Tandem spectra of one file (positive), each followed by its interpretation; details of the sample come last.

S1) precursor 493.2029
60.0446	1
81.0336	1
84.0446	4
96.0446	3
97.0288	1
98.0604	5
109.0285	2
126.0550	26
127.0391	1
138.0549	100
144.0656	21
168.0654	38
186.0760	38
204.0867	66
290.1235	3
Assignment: C20H33N2O12+; most likely C20H32N2O12 as [M+H]+. No structure assigned. Estimated probability 0.93. tR 166 s.
Assigned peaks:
84.0446 C4H6NO+
98.0604 C5H8NO+
126.0550 C6H8NO2+
138.0549 C7H8NO2+
144.0656 C6H10NO3+
168.0654 C8H10NO3+
186.0760 C8H12NO4+
204.0867 C8H14NO5+

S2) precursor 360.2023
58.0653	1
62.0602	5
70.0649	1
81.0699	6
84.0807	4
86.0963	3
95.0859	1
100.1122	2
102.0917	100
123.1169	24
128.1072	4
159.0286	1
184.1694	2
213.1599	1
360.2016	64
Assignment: Composition C17H30NO7+; not identified further. Estimated probability 0.97. tR 166 s.
Assigned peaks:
62.0602 C2H8NO+
81.0699 C6H9+
84.0807 C5H10N+
102.0917 C5H12NO+
123.1169 C9H15+
128.1072 C7H14NO+
360.2016 C17H30NO7+ precursor

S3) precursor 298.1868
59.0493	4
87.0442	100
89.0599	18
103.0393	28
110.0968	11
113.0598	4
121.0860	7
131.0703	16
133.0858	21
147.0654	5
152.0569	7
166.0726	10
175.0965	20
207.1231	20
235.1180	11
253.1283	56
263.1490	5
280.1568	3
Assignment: C12H28NO7+; most likely C12H24O7 as [M+NH4]+. No structure assigned. Class: Carboxylic acids and derivatives. Estimated probability 0.93. tR 167 s.
Assigned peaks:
87.0442 C4H7O2+
89.0599 C4H9O2+
103.0393 C4H7O3+
121.0860 C5H13O3+
131.0703 C6H11O3+
133.0858 C6H13O3+
147.0654 C6H11O4+
207.1231 C9H19O5+ (loss of C3H9NO2)
235.1180 C10H19O6+ (loss of C2H9NO)
253.1283 C10H21O7+ (loss of C2H7N)
263.1490 C12H23O6+ (loss of H2O + NH3)
Chance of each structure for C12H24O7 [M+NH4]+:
CCOC(=O)COCCOCCOCCOCCO: 48%
none of these: 52%

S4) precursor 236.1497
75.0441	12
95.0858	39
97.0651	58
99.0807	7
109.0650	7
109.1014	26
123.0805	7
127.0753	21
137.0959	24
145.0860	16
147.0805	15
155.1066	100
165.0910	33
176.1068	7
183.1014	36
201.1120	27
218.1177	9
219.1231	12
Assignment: C10H22NO5+; most likely C10H18O5 as [M+NH4]+. No structure assigned. Estimated probability 0.98. tR 168 s.
Assigned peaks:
75.0441 C3H7O2+
95.0858 C7H11+
97.0651 C6H9O+
99.0807 C6H11O+
109.0650 C7H9O+
109.1014 C8H13+
123.0805 C8H11O+
127.0753 C7H11O2+
137.0959 C9H13O+ (loss of CH9NO4)
145.0860 C7H13O3+ (loss of C3H9NO2)
147.0805 C10H11O+ (loss of H11NO4)
155.1066 C9H15O2+ (loss of CH7NO3)
165.0910 C10H13O2+ (loss of H9NO3)
183.1014 C10H15O3+ (loss of 2 H2O + NH3)
201.1120 C10H17O4+ (loss of H2O + NH3)
219.1231 C10H19O5+ (loss of NH3)

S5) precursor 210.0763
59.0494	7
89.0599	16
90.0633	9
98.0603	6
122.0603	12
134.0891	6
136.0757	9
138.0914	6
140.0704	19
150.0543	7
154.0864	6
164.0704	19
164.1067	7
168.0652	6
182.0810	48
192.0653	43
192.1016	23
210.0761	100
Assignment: Composition C10H12NO4+; not identified further. Estimated probability 0.99. tR 169 s.
Assigned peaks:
59.0494 C3H7O+
89.0599 C4H9O2+
98.0603 C5H8NO+
122.0603 C7H8NO+ (loss of C3H4O3)
136.0757 C8H10NO+ (loss of C2H2O3)
138.0914 C8H12NO+ (loss of C2O3)
140.0704 C7H10NO2+ (loss of C3H2O2)
150.0543 C8H8NO2+ (loss of C2H4O2)
154.0864 C8H12NO2+ (loss of C2O2)
164.0704 C9H10NO2+ (loss of CH2O2)
168.0652 C8H10NO3+ (loss of C2H2O)
182.0810 C9H12NO3+ (loss of CO)
192.0653 C10H10NO3+ (loss of H2O)
210.0761 C10H12NO4+ precursor

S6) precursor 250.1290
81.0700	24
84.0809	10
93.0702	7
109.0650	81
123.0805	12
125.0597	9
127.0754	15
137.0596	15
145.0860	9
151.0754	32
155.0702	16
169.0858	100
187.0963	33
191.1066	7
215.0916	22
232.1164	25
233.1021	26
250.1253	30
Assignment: C10H20NO6+; most likely C10H16O6 as [M+NH4]+. No structure assigned. Estimated probability 0.95. tR 170 s.
Assigned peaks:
81.0700 C6H9+
93.0702 C7H9+
109.0650 C7H9O+
123.0805 C8H11O+
125.0597 C7H9O2+
127.0754 C7H11O2+
137.0596 C8H9O2+
145.0860 C7H13O3+
151.0754 C9H11O2+ (loss of CH9NO4)
155.0702 C8H11O3+ (loss of C2H9NO3)
169.0858 C9H13O3+ (loss of CH7NO3)
187.0963 C9H15O4+ (loss of CH5NO2)
215.0916 C10H15O5+ (loss of H2O + NH3)
233.1021 C10H17O6+ (loss of NH3)

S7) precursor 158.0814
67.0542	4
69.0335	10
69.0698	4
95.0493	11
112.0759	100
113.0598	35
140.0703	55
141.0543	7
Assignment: Composition C7H12NO3+; not identified further. Estimated probability 1.00. tR 171 s.
Assigned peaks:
69.0335 C4H5O+ (loss of C3H7NO2)
69.0698 C5H9+ (loss of C2H3NO3)
95.0493 C6H7O+ (loss of CH5NO2)
112.0759 C6H10NO+ (loss of CH2O2)
113.0598 C6H9O2+ (loss of CH3NO)
140.0703 C7H10NO2+ (loss of H2O)
141.0543 C7H9O3+ (loss of NH3)

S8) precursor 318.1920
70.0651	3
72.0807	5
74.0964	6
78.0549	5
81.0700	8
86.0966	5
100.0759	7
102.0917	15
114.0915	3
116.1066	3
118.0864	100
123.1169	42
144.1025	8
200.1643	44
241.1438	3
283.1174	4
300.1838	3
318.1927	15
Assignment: Composition C15H28NO6+; not identified further. Estimated probability 0.98. tR 173 s.
Assigned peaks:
72.0807 C4H10N+
74.0964 C4H12N+
78.0549 C2H8NO2+
81.0700 C6H9+
86.0966 C5H12N+
100.0759 C5H10NO+
102.0917 C5H12NO+
118.0864 C5H12NO2+
123.1169 C9H15+
144.1025 C7H14NO2+
200.1643 C11H22NO2+
318.1927 C15H28NO6+ precursor

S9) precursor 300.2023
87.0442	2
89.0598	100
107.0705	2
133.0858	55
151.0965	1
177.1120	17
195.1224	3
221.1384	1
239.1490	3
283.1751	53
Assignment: Hexaethylene glycol, OCCOCCOCCOCCOCCOCCO; C12H26O7, [M+NH4]+. No standard was run. Estimated probability 0.95. tR 175 s.
Assigned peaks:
89.0598 C4H9O2+ (piece *CCOCCO)
133.0858 C6H13O3+ (piece *CCOCCOCCO)
283.1751 C12H27O7+ (loss of NH3)
Chance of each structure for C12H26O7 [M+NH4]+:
Hexaethylene glycol, OCCOCCOCCOCCOCCOCCO: 95%
none of these: 5%

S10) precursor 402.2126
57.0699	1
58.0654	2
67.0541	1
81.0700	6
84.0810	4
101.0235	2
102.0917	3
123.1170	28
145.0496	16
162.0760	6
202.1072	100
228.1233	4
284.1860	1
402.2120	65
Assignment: C19H32NO8+; most likely C19H31NO8 as [M+H]+. No structure assigned. Class: Carboxylic acids and derivatives. Estimated probability 0.98. tR 175 s.
Assigned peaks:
81.0700 C6H9+
84.0810 C5H10N+
123.1170 C9H15+
145.0496 C6H9O4+
162.0760 C6H12NO4+
202.1072 C9H16NO4+
228.1233 C11H18NO4+
402.2120 C19H32NO8+ precursor
Chance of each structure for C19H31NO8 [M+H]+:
CC1(C)CC(OC(=O)CCC(=O)O)CC(C)(C)N1CCOC(=O)CCC(=O)O (in silico): 22%
none of these: 78%

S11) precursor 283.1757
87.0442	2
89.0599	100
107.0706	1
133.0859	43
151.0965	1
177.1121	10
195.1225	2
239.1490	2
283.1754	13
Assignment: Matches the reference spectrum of Hexaethylene glycol. Formula C12H26O7, ion [M+H]+, structure OCCOCCOCCOCCOCCOCCO. Belongs to Organooxygen compounds. May be an in-source fragment of S9. tR 175 s.
Assigned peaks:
87.0442 C4H7O2+
89.0599 C4H9O2+ (piece *CCOCCO)
133.0859 C6H13O3+ (piece *CCOCCOCCO)
151.0965 C6H15O4+ (piece *OCCOCCOCCO)
177.1121 C8H17O4+ (piece *CCOCCOCCOCCO)
195.1225 C8H19O5+ (piece *OCCOCCOCCOCCO)
239.1490 C10H23O6+ (loss of C2H4O)
283.1754 C12H27O7+ precursor

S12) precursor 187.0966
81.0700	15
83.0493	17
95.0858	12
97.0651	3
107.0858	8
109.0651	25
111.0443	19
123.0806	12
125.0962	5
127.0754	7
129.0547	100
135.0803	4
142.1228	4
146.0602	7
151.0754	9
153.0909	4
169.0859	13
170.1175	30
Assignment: Composition C9H15O4+; not identified further. Estimated probability 1.00. tR 176 s.
Assigned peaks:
81.0700 C6H9+
83.0493 C5H7O+
95.0858 C7H11+ (loss of C2H4O4)
107.0858 C8H11+ (loss of CH4O4)
109.0651 C7H9O+ (loss of C2H6O3)
111.0443 C6H7O2+ (loss of C3H8O2)
123.0806 C8H11O+ (loss of CH2O2 + H2O)
125.0962 C8H13O+ (loss of CH2O3)
127.0754 C7H11O2+ (loss of C2H4O2)
129.0547 C6H9O3+ (loss of C3H6O)
151.0754 C9H11O2+ (loss of 2 H2O)
169.0859 C9H13O3+ (loss of H2O)

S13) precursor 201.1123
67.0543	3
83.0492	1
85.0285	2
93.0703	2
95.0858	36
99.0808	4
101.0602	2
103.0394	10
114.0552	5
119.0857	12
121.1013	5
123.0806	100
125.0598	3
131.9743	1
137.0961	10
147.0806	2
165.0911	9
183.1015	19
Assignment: Composition C10H17O4+; not identified further. Estimated probability 0.99. tR 178 s.
Assigned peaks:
95.0858 C7H11+
103.0394 C4H7O3+ (loss of C6H10O)
119.0857 C9H11+ (loss of CH6O4)
121.1013 C9H13+ (loss of CH4O4)
123.0806 C8H11O+ (loss of C2H6O3)
137.0961 C9H13O+ (loss of CH2O2 + H2O)
165.0911 C10H13O2+ (loss of 2 H2O)
183.1015 C10H15O3+ (loss of H2O)

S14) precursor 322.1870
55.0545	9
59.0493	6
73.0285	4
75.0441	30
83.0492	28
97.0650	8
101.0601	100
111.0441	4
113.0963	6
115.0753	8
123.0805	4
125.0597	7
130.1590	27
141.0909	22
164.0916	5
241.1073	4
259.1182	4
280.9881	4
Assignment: Composition C14H28NO7+; not identified further. Estimated probability 0.90. tR 179 s.
Assigned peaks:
55.0545 C4H7+
59.0493 C3H7O+
73.0285 C3H5O2+
75.0441 C3H7O2+
83.0492 C5H7O+
97.0650 C6H9O+
101.0601 C5H9O2+
111.0441 C6H7O2+
113.0963 C7H13O+
115.0753 C6H11O2+
125.0597 C7H9O2+
141.0909 C8H13O2+
164.0916 C6H14NO4+

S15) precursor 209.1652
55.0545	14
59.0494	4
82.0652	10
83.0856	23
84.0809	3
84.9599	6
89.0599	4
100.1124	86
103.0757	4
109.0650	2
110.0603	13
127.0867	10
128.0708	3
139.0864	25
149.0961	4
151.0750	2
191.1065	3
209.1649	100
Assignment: Composition C12H21N2O+; not identified further. Estimated probability 1.00. tR 180 s.
Assigned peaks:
55.0545 C4H7+
59.0494 C3H7O+
82.0652 C5H8N+
83.0856 C6H11+
100.1124 C6H14N+
110.0603 C6H8NO+ (loss of C6H13N)
127.0867 C6H11N2O+ (loss of C6H10)
139.0864 C7H11N2O+ (loss of C5H10)
149.0961 C10H13O+ (loss of C2H8N2)
209.1649 C12H21N2O+ precursor

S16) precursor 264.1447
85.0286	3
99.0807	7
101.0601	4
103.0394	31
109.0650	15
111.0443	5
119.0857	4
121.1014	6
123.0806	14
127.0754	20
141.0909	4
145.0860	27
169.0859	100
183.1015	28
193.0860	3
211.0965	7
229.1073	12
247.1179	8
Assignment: Composition C11H22NO6+; not identified further. Estimated probability 0.99. tR 181 s.
Assigned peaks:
99.0807 C6H11O+
101.0601 C5H9O2+
103.0394 C4H7O3+
109.0650 C7H9O+
111.0443 C6H7O2+
121.1014 C9H13+
123.0806 C8H11O+
127.0754 C7H11O2+
141.0909 C8H13O2+
145.0860 C7H13O3+
169.0859 C9H13O3+ (loss of C2H9NO3)
183.1015 C10H15O3+ (loss of CH7NO3)
211.0965 C11H15O4+ (loss of 2 H2O + NH3)
229.1073 C11H17O5+ (loss of H2O + NH3)
247.1179 C11H19O6+ (loss of NH3)

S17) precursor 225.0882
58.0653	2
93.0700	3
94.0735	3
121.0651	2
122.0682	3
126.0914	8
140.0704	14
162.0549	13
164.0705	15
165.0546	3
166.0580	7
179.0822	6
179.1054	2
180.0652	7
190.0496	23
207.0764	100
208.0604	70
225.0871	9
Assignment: Composition C10H13N2O4+; not identified further. Estimated probability 1.00. tR 182 s.
Assigned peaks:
126.0914 C7H12NO+ (loss of C3HNO3)
140.0704 C7H10NO2+ (loss of C3H3NO2)
162.0549 C9H8NO2+ (loss of CH5NO2)
164.0705 C9H10NO2+ (loss of CH3NO2)
179.0822 C9H11N2O2+ (loss of CH2O2)
180.0652 C9H10NO3+ (loss of CH3NO)
190.0496 C10H8NO3+ (loss of H2O + NH3)
207.0764 C10H11N2O3+ (loss of H2O)
208.0604 C10H10NO4+ (loss of NH3)
225.0871 C10H13N2O4+ precursor

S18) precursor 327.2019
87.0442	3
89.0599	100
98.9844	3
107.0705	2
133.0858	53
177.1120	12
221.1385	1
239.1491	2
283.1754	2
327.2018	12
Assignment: Composition C14H31O8+; not identified further. Class: Organooxygen compounds. Estimated probability 1.00. tR 183 s.
Assigned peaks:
89.0599 C4H9O2+
133.0858 C6H13O3+
177.1120 C8H17O4+
327.2018 C14H31O8+ precursor

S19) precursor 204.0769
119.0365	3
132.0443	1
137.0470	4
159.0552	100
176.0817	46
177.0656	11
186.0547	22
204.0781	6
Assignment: C10H10N3O2+; most likely C10H9N3O2 as [M+H]+. No structure assigned. Estimated probability 0.74. tR 184 s.
Assigned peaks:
159.0552 C9H7N2O+ (loss of CH3NO)
176.0817 C9H10N3O+ (loss of CO)
177.0656 C9H9N2O2+ (loss of HCN)
204.0781 C10H10N3O2+ precursor

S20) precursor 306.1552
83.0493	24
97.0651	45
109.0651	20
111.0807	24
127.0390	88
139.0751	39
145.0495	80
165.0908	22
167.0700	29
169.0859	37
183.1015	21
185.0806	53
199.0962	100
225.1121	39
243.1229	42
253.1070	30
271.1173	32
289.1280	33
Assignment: C13H24NO7+; most likely C13H20O7 as [M+NH4]+. No structure assigned. Estimated probability 0.94. tR 185 s.
Assigned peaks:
83.0493 C5H7O+
97.0651 C6H9O+
109.0651 C7H9O+
111.0807 C7H11O+
127.0390 C6H7O3+
139.0751 C8H11O2+
145.0495 C6H9O4+
165.0908 C10H13O2+
167.0700 C9H11O3+
169.0859 C9H13O3+
183.1015 C10H15O3+
185.0806 C9H13O4+
199.0962 C10H15O4+
225.1121 C12H17O4+ (loss of CH7NO3)
243.1229 C12H19O5+ (loss of CH5NO2)
253.1070 C13H17O5+ (loss of 2 H2O + NH3)
271.1173 C13H19O6+ (loss of H2O + NH3)
289.1280 C13H21O7+ (loss of NH3)

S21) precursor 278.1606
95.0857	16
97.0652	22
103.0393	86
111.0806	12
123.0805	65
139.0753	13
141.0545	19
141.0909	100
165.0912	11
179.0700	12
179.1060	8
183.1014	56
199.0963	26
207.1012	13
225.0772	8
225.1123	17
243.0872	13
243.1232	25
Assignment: Best ion formula, uncertain: C12H24NO6+. Estimated probability 0.88. tR 185 s.
Assigned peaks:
95.0857 C7H11+
97.0652 C6H9O+
103.0393 C4H7O3+
111.0806 C7H11O+
123.0805 C8H11O+
139.0753 C8H11O2+
141.0545 C7H9O3+
141.0909 C8H13O2+
165.0912 C10H13O2+
179.0700 C10H11O3+ (loss of C2H13NO3)
179.1060 C11H15O2+ (loss of CH9NO4)
183.1014 C10H15O3+ (loss of C2H9NO3)
199.0963 C10H15O4+ (loss of C2H9NO2)
207.1012 C12H15O3+ (loss of H9NO3)
225.1123 C12H17O4+ (loss of 2 H2O + NH3)
243.1232 C12H19O5+ (loss of H2O + NH3)

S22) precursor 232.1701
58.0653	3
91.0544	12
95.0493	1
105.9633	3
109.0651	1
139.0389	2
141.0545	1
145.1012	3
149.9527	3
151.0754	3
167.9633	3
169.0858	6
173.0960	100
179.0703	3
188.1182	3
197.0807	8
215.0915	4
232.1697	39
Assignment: Composition C15H22NO+; not identified further. Estimated probability 1.00. tR 185 s.
Assigned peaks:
91.0544 C7H7+
173.0960 C12H13O+ (loss of C3H9N)
232.1697 C15H22NO+ precursor

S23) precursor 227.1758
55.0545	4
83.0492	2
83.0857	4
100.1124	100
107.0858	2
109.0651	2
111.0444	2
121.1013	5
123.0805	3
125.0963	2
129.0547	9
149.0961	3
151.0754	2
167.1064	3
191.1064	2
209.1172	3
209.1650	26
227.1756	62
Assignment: Composition C12H23N2O2+; not identified further. Estimated probability 1.00. tR 186 s.
Assigned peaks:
83.0857 C6H11+
100.1124 C6H14N+
121.1013 C9H13+
209.1650 C12H21N2O+ (loss of H2O)
227.1756 C12H23N2O2+ precursor

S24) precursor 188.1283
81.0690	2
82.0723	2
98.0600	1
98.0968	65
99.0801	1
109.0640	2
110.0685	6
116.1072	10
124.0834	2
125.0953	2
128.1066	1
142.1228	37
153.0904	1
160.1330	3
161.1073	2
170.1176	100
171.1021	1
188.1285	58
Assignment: Composition C9H18NO3+; not identified further. Estimated probability 1.00. tR 186 s.
Assigned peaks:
98.0968 C6H12N+ (loss of C3H6O3)
116.1072 C6H14NO+ (loss of C3H4O2)
142.1228 C8H16NO+ (loss of CH2O2)
170.1176 C9H16NO2+ (loss of H2O)
188.1285 C9H18NO3+ precursor

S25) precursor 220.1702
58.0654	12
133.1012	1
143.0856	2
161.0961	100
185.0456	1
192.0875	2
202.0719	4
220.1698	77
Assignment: Composition C14H22NO+; not identified further. Estimated probability 0.99. tR 187 s.
Assigned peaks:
58.0654 C3H8N+
161.0961 C11H13O+ (loss of C3H9N)
220.1698 C14H22NO+ precursor

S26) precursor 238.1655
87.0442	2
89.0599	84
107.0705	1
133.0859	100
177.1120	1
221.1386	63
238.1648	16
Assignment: Composition C10H24NO5+; not identified further. Estimated probability 1.00. tR 188 s.
Assigned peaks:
89.0599 C4H9O2+
133.0859 C6H13O3+
221.1386 C10H21O5+ (loss of NH3)
238.1648 C10H24NO5+ precursor

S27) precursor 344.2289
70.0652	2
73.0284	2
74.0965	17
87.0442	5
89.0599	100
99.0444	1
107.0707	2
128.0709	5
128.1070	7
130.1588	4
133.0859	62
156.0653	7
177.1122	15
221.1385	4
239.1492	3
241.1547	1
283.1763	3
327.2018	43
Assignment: heptaethylene glycol, OCCOCCOCCOCCOCCOCCOCCO; C14H30O8, [M+NH4]+. No standard was run. Estimated probability 0.94. tR 189 s.
Assigned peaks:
87.0442 C4H7O2+
89.0599 C4H9O2+ (piece *CCOCCO)
133.0859 C6H13O3+ (piece *CCOCCOCCO)
156.0653 C7H10NO3+
177.1122 C8H17O4+ (piece *CCOCCOCCOCCO)
327.2018 C14H31O8+ (loss of NH3)
Chance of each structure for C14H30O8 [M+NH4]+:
heptaethylene glycol, OCCOCCOCCOCCOCCOCCOCCO: 94%
none of these: 6%

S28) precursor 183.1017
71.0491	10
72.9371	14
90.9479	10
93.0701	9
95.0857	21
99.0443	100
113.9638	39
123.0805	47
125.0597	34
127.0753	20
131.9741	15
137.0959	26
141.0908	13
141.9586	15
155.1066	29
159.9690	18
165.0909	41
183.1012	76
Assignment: Composition C10H15O3+; not identified further. Estimated probability 1.00. tR 189 s.
Assigned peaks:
71.0491 C4H7O+
93.0701 C7H9+ (loss of C3H6O3)
95.0857 C7H11+ (loss of C3H4O3)
99.0443 C5H7O2+ (loss of C5H8O)
123.0805 C8H11O+ (loss of C2H4O2)
125.0597 C7H9O2+ (loss of C3H6O)
127.0753 C7H11O2+ (loss of C3H4O)
137.0959 C9H13O+ (loss of CH2O2)
141.0908 C8H13O2+ (loss of C2H2O)
155.1066 C9H15O2+ (loss of CO)
165.0909 C10H13O2+ (loss of H2O)
183.1012 C10H15O3+ precursor

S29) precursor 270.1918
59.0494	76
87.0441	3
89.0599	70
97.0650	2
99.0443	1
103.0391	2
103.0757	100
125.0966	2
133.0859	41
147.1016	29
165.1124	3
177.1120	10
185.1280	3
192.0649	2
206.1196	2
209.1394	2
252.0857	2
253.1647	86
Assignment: 2,5,8,11,14-Pentaoxahexadecan-16-ol, COCCOCCOCCOCCOCCO; C11H24O6, [M+NH4]+. No standard was run. Class: Organooxygen compounds. Estimated probability 0.93. tR 189 s.
Assigned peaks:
59.0494 C3H7O+
89.0599 C4H9O2+
103.0757 C5H11O2+ (piece *CCOCCOC)
133.0859 C6H13O3+
147.1016 C7H15O3+ (piece *CCOCCOCCOC)
177.1120 C8H17O4+ (loss of C3H11NO2)
253.1647 C11H25O6+ (loss of NH3)
Chance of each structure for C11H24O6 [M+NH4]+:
2,5,8,11,14-Pentaoxahexadecan-16-ol, COCCOCCOCCOCCOCCO: 93%
none of these: 7%

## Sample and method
Species named by the depositors: Cyanobacteria
Acquired on: Q Exactive
Study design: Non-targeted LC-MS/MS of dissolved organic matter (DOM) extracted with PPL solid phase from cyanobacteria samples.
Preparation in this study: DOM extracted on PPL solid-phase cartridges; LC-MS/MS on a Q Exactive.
Extract: PPL solid phase extraction
Material: dissolved organic matter PPL extract
Study: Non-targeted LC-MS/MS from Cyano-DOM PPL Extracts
